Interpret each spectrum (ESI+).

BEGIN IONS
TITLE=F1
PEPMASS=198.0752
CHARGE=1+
93.069 9 C7H9+
95.051 9
123.043 49 C7H7O2+ (loss of C2H5NO2)
131.978 10
140.045 55
151.088 11
155.070 100 C8H11O3+ (loss of HNCO)
172.110 10
181.049 21
198.076 95 C9H12NO4+ precursor
END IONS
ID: Composition C9H12NO4+; not identified further. Observed at 148 s.

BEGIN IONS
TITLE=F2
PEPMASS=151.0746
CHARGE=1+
105.070 6 C8H9+ (loss of CH2O2)
107.085 72 C8H11+ (loss of CO2)
108.088 4
109.066 7
119.060 6
133.064 11 C9H9O+ (loss of H2O)
151.073 100 C9H11O2+ precursor
END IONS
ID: Composition C9H11O2+; not identified further. Likely class: Benzene and substituted derivatives. Observed at 250 s.

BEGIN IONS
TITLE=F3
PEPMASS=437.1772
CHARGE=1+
119.085 3 C9H11+
147.083 2
175.111 4 C12H15O+
235.132 13 C14H19O3+
295.157 2
317.138 4 C18H21O5+
363.268 5
377.157 24 C20H25O7+ (loss of H5NaO2)
378.162 4
437.178 100 C20H30NaO9+ precursor
END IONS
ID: C20H30NaO9+; most likely C20H30O9 as [M+Na]+. No structure assigned. Likely class: Carboxylic acids and derivatives. Observed at 266 s.
Ranked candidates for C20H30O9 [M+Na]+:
C=C(CCOC(C)=O)CC1CC(OC(C)=O)C(OC(C)=O)C(CCOC(C)=O)O1, p=0.11
CC(=O)OC(C)CC(CC(CC1CC2CC(CC(=O)O2)O1)OC(C)=O)OC(C)=O (in silico), p=0.09
CC(=O)OC(C)CC(CC(CC1CC(OC(C)=O)C=CO1)OC(C)=O)OC(C)=O (in silico), p=0.05
C=CC(CC(COC(C)=O)OC(C)=O)OC(C=C)CC(COC(C)=O)OC(C)=O, p=0.04
something else, p=0.71

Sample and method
Species: Homo sapiens
Instrument: maXis
Preparation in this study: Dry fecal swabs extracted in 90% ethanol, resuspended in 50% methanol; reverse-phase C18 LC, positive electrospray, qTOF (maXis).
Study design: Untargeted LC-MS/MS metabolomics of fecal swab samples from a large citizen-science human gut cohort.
Clinical group: healthy
Material: feces
Extract: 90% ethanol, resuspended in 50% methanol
Study: AmericanGut3K dataset
